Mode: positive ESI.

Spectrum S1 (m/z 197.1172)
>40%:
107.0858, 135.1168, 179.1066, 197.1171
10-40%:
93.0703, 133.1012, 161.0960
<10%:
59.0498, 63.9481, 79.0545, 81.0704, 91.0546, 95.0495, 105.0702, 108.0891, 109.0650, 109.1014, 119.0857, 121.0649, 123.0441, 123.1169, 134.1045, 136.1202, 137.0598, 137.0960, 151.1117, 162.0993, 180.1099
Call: [M+H]+ of Loliolide (C11H16O3); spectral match. CC1(C)CC(O)CC2(C)OC(=O)C=C12. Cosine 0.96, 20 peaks. RT = 2.2 min.
Assigned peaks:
  79.0545 C6H7+
  81.0704 C6H9+
  91.0546 C7H7+
  93.0703 C7H9+
  95.0495 C6H7O+
  105.0702 C8H9+
  107.0858 C8H11+
  109.0650 C7H9O+
  109.1014 C8H13+
  119.0857 C9H11+
  121.0649 C8H9O+
  123.0441 C7H7O2+
  123.1169 C9H15+
  133.1012 C10H13+
  135.1168 C10H15+
  137.0598 C8H9O2+
  137.0960 C9H13O+
  151.1117 C10H15O+
  161.0960 C11H13O+
  179.1066 C11H15O2+
  197.1171 C11H17O3+ (precursor)

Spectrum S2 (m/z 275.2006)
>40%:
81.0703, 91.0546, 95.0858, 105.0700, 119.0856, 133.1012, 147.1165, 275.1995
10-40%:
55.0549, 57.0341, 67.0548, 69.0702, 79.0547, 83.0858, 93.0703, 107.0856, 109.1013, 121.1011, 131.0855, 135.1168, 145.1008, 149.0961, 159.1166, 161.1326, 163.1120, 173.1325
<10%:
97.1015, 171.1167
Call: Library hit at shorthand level: FA 18:4;O | C18H28O3 | [M+H-H2O]+. RT = 3.6 min.
Assigned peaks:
  55.0549 C4H7+
  57.0341 C3H5O+
  67.0548 C5H7+
  69.0702 C5H9+
  79.0547 C6H7+
  81.0703 C6H9+
  83.0858 C6H11+
  91.0546 C7H7+
  93.0703 C7H9+
  95.0858 C7H11+
  97.1015 C7H13+
  105.0700 C8H9+
  107.0856 C8H11+
  109.1013 C8H13+
  119.0856 C9H11+
  121.1011 C9H13+
  131.0855 C10H11+
  133.1012 C10H13+
  135.1168 C10H15+
  145.1008 C11H13+
  147.1165 C11H15+
  149.0961 C10H13O+
  159.1166 C12H15+
  161.1326 C12H17+
  163.1120 C11H15O+
  171.1167 C13H15+
  173.1325 C13H17+
  275.1995 C18H27O2+ (precursor)

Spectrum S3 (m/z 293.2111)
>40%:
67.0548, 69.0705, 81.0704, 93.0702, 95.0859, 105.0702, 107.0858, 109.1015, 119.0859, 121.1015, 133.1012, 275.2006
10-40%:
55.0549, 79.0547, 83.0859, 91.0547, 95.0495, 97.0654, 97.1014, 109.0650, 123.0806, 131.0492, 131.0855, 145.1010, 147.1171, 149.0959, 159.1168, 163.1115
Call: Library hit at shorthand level: FA 18:3;O2 | C18H30O4 | [M+H-H2O]+. RT = 3.4 min.
Assigned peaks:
  55.0549 C4H7+
  67.0548 C5H7+
  69.0705 C5H9+
  79.0547 C6H7+
  81.0704 C6H9+
  83.0859 C6H11+
  91.0547 C7H7+
  93.0702 C7H9+
  95.0495 C6H7O+
  95.0859 C7H11+
  97.0654 C6H9O+
  97.1014 C7H13+
  105.0702 C8H9+
  107.0858 C8H11+
  109.0650 C7H9O+
  109.1015 C8H13+
  119.0859 C9H11+
  121.1015 C9H13+
  123.0806 C8H11O+
  131.0855 C10H11+
  133.1012 C10H13+
  145.1010 C11H13+
  147.1171 C11H15+
  149.0959 C10H13O+
  159.1168 C12H15+
  163.1115 C11H15O+
  275.2006 C18H27O2+

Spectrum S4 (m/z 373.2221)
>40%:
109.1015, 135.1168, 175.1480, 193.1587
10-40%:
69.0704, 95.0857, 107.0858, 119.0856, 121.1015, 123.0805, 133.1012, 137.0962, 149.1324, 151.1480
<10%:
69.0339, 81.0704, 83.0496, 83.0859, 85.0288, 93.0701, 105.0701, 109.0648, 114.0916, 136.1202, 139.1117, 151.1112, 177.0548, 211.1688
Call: [M+H]+ of C19H32O7; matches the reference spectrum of CC1=C(CCC(C)OC2OC(CO)C(O)C(O)C2O)C(C)(C)CC(=O)C1. Isomers are not excluded. RT = 2.2 min.
Assigned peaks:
  81.0704 C6H9+
  83.0496 C5H7O+
  83.0859 C6H11+
  85.0288 C4H5O2+
  93.0701 C7H9+
  95.0857 C7H11+
  105.0701 C8H9+
  107.0858 C8H11+
  109.0648 C7H9O+
  109.1015 C8H13+
  119.0856 C9H11+
  121.1015 C9H13+
  123.0805 C8H11O+
  133.1012 C10H13+
  135.1168 C10H15+
  137.0962 C9H13O+
  139.1117 C9H15O+
  149.1324 C11H17+
  151.1112 C10H15O+
  151.1480 C11H19+
  175.1480 C13H19+
  193.1587 C13H21O+
  211.1688 C13H23O2+

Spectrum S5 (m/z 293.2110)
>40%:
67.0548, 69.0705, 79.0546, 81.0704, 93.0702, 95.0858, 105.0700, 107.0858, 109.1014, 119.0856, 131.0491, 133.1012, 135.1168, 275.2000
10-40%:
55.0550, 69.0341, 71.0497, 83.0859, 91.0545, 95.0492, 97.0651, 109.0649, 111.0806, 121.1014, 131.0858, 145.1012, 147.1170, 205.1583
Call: Lipid FA 18:3;O2 (C18H30O4, [M+H-H2O]+), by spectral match. RT = 3.4 min.
Assigned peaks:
  55.0550 C4H7+
  67.0548 C5H7+
  69.0341 C4H5O+
  69.0705 C5H9+
  71.0497 C4H7O+
  79.0546 C6H7+
  81.0704 C6H9+
  83.0859 C6H11+
  91.0545 C7H7+
  93.0702 C7H9+
  95.0492 C6H7O+
  95.0858 C7H11+
  97.0651 C6H9O+
  105.0700 C8H9+
  107.0858 C8H11+
  109.0649 C7H9O+
  109.1014 C8H13+
  111.0806 C7H11O+
  119.0856 C9H11+
  121.1014 C9H13+
  131.0858 C10H11+
  133.1012 C10H13+
  135.1168 C10H15+
  145.1012 C11H13+
  147.1170 C11H15+
  275.2000 C18H27O2+

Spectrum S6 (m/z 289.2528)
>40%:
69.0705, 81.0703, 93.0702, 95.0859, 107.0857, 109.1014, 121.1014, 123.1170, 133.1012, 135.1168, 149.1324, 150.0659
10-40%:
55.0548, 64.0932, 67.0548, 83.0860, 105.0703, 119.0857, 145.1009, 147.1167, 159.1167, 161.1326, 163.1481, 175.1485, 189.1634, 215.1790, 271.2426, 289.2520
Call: Lipid FA 20:3 (C20H34O2, [M+H-H2O]+), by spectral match. RT = 3.1 min.
Assigned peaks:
  55.0548 C4H7+
  67.0548 C5H7+
  69.0705 C5H9+
  81.0703 C6H9+
  83.0860 C6H11+
  93.0702 C7H9+
  95.0859 C7H11+
  105.0703 C8H9+
  107.0857 C8H11+
  109.1014 C8H13+
  119.0857 C9H11+
  121.1014 C9H13+
  123.1170 C9H15+
  133.1012 C10H13+
  135.1168 C10H15+
  145.1009 C11H13+
  147.1167 C11H15+
  149.1324 C11H17+
  159.1167 C12H15+
  161.1326 C12H17+
  163.1481 C12H19+
  175.1485 C13H19+
  189.1634 C14H21+
  215.1790 C16H23+
  271.2426 C20H31+
  289.2520 C20H33O+ (precursor)

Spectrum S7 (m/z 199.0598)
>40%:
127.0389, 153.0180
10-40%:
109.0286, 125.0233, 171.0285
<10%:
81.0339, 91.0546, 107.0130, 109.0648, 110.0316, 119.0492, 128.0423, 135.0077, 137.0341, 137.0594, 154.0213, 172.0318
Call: [M+H]+ of Ethyl gallate (C9H10O5); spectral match. CCOC(=O)c1cc(O)c(O)c(O)c1. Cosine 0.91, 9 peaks. RT = 1.9 min.
Assigned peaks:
  81.0339 C5H5O+
  109.0286 C6H5O2+
  125.0233 C6H5O3+
  127.0389 C6H7O3+
  137.0594 C8H9O2+
  153.0180 C7H5O4+
  171.0285 C7H7O5+

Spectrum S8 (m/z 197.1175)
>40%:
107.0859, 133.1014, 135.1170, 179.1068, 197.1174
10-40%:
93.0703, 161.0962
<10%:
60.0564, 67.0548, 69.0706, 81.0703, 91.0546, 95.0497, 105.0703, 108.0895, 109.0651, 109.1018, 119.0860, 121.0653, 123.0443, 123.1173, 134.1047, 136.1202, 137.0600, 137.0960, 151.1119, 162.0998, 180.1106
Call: [M+H]+ of Loliolide (C11H16O3); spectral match. CC1(C)CC(O)CC2(C)OC(=O)C=C12. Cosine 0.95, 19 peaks. RT = 2.3 min.
Assigned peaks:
  81.0703 C6H9+
  91.0546 C7H7+
  93.0703 C7H9+
  95.0497 C6H7O+
  105.0703 C8H9+
  107.0859 C8H11+
  109.0651 C7H9O+
  109.1018 C8H13+
  119.0860 C9H11+
  121.0653 C8H9O+
  123.0443 C7H7O2+
  123.1173 C9H15+
  133.1014 C10H13+
  135.1170 C10H15+
  137.0600 C8H9O2+
  137.0960 C9H13O+
  151.1119 C10H15O+
  161.0962 C11H13O+
  179.1068 C11H15O2+
  197.1174 C11H17O3+ (precursor)

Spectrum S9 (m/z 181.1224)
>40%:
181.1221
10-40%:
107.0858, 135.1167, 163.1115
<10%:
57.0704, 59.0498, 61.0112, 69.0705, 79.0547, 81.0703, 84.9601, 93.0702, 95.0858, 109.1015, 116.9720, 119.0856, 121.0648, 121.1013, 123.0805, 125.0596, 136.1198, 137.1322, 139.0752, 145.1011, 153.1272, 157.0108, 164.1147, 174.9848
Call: [M+H]+ of Dihydroactinidiolide (C11H16O2); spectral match. CC1(C)CCCC2(C)OC(=O)C=C12. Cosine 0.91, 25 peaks. RT = 3.7 min.
Assigned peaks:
  57.0704 C4H9+
  59.0498 C3H7O+
  69.0705 C5H9+
  79.0547 C6H7+
  81.0703 C6H9+
  93.0702 C7H9+
  95.0858 C7H11+
  107.0858 C8H11+
  109.1015 C8H13+
  119.0856 C9H11+
  121.0648 C8H9O+
  121.1013 C9H13+
  123.0805 C8H11O+
  125.0596 C7H9O2+
  135.1167 C10H15+
  137.1322 C10H17+
  139.0752 C8H11O2+
  145.1011 C11H13+
  153.1272 C10H17O+
  163.1115 C11H15O+
  181.1221 C11H17O2+ (precursor)

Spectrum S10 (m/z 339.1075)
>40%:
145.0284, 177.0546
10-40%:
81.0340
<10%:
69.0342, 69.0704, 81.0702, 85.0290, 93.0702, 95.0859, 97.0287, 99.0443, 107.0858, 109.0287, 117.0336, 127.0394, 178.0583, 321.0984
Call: Unknown. RT = 3.4 min

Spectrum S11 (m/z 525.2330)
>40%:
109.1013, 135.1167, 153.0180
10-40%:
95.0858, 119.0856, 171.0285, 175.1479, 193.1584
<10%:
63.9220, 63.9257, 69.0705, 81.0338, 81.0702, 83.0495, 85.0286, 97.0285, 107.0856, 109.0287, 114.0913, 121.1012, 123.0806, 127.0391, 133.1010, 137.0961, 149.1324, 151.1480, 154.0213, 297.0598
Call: C26H36O11, [M+H]+, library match (level 2). SMILES OC1C(OC(C)CCC2=C(C)CC(=O)CC2(C)C)OC(COC(=O)c2cc(O)c(O)c(O)c2)C(O)C1O The isomer CC1=CC(=O)CC(C)(C)C1CCC(C)OC1OC(COC(=O)c2cc(O)c(O)c(O)c2)C(O)C(O)C1O fits about as well. RT = 2.5 min.
Assigned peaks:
  81.0338 C5H5O+
  81.0702 C6H9+
  83.0495 C5H7O+
  85.0286 C4H5O2+
  95.0858 C7H11+
  97.0285 C5H5O2+
  107.0856 C8H11+
  109.0287 C6H5O2+
  109.1013 C8H13+
  119.0856 C9H11+
  121.1012 C9H13+
  123.0806 C8H11O+
  127.0391 C6H7O3+
  133.1010 C10H13+
  135.1167 C10H15+
  137.0961 C9H13O+
  149.1324 C11H17+
  151.1480 C11H19+
  153.0180 C7H5O4+
  171.0285 C7H7O5+
  175.1479 C13H19+
  193.1584 C13H21O+

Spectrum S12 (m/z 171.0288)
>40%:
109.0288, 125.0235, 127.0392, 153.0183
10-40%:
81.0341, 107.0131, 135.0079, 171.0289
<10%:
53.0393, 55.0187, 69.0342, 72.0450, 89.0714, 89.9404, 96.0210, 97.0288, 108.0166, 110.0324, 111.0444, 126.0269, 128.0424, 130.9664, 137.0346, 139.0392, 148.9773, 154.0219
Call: Putatively Gallic acid (C7H6O5, [M+H]+): O=C(O)c1cc(O)c(O)c(O)c1. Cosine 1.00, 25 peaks. RT = 2.4 min.
Assigned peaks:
  53.0393 C4H5+
  55.0187 C3H3O+
  69.0342 C4H5O+
  81.0341 C5H5O+
  97.0288 C5H5O2+
  109.0288 C6H5O2+
  125.0235 C6H5O3+
  127.0392 C6H7O3+
  153.0183 C7H5O4+
  171.0289 C7H7O5+ (precursor)

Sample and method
Source: Euphorbiaceae
MS platform: Q-Exactive Plus
Preparation in this study: Crude EtOAc extracts of plant material; LC-MS/MS on Q-Exactive Plus, data-dependent MS2, positive ionisation.
Sample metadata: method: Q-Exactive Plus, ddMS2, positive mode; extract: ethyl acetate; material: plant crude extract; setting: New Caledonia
Project: New Caledonian Euphorbiaceae part2
